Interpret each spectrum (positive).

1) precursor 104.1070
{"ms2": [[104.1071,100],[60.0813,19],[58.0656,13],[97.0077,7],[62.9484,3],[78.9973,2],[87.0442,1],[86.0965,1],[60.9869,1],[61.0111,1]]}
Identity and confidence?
Best structure, with high confidence: Choline, C[N+](C)(C)CCO (C5H14NO, [M]+). Estimated probability 0.92. Retention 0.3 min.
Chance of each structure for C5H14NO [M]+: Choline, C[N+](C)(C)CCO 92%; not listed 8%
Assigned peaks: 58.0656 C3H8N+ dimethyliminium; 60.0813 C3H10N+ protonated trimethylamine; 86.0965 C5H12N+; 104.1071 C5H14NO+ precursor

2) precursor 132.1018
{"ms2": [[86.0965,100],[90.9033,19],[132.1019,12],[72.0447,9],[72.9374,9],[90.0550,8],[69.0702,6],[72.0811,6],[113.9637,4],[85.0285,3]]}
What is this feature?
Ion C6H14NO2+, likely [M+H]+ of C6H13NO2; structure open. Estimated probability 0.95. Retention 0.4 min.
Chance of each structure for C6H13NO2 [M+H]+: Leucine, CC(C)CC(N)C(=O)O 29%; Isoleucine, CCC(C)C(N)C(=O)O 13%; Norleucine, CCCCC(N)C(=O)O 3%; not listed 55%
Assigned peaks: 69.0702 C5H9+; 72.0447 C3H6NO+; 72.0811 C4H10N+; 86.0965 C5H12N+; 90.0550 C3H8NO2+; 132.1019 C6H14NO2+ precursor

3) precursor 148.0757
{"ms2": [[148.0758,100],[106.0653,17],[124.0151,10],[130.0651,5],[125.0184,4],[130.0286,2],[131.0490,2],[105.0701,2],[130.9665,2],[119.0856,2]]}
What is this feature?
Composition C9H10NO+; not identified further. Estimated probability 0.98. Retention 2.9 min.
Chance of each structure for C9H9NO [M+H]+: O=C1CCc2ccccc2N1 13%; 2,3-dihydro-1H-quinolin-4-one, O=C1CCNc2ccccc21 4%; Indole-3-carbinol, OCc1c[nH]c2ccccc12 4%; not listed 79%
Assigned peaks: 105.0701 C8H9+; 106.0653 C7H8N+; 130.0651 C9H8N+; 131.0490 C9H7O+; 148.0758 C9H10NO+ precursor

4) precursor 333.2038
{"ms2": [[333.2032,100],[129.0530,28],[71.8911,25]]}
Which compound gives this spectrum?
Composition C18H30NaO4+; not identified further. Another ion of the same compound would help confirm this. Estimated probability 0.92. Retention 3.9 min.
Assigned peaks: 129.0530 C4H10NaO3+; 333.2032 C18H30NaO4+ precursor

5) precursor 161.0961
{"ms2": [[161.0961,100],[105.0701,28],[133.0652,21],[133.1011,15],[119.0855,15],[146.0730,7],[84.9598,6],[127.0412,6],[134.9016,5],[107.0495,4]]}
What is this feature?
Composition C11H13O+; not identified further. Estimated probability 1.00. Retention 4.1 min.
Assigned peaks: 105.0701 C8H9+; 107.0495 C7H7O+; 119.0855 C9H11+; 133.0652 C9H9O+; 133.1011 C10H13+; 146.0730 C10H10O+•; 161.0961 C11H13O+ precursor

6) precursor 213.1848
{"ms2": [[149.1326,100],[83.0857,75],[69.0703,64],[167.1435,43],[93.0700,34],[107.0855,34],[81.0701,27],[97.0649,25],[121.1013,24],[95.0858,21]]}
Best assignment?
Composition C13H25O2+; not identified further. Estimated probability 1.00. Retention 5.7 min.
Assigned peaks: 69.0703 C5H9+; 81.0701 C6H9+; 83.0857 C6H11+; 93.0700 C7H9+; 95.0858 C7H11+; 97.0649 C6H9O+; 107.0855 C8H11+; 149.1326 C11H17+; 167.1435 C11H19O+

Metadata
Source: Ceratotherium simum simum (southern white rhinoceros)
Instrument: Q Exactive
Method: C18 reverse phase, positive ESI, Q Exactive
Latitude and longitude as deposited: 32.88 N, 117.23 W
Material: feces
Health: healthy
Sex: female
Extract: methanol-water (1:1)
Setting: zoo
Project: SD Zoo - Rhino fecal samples 2019
Tags: Rhino, fecal
Accession: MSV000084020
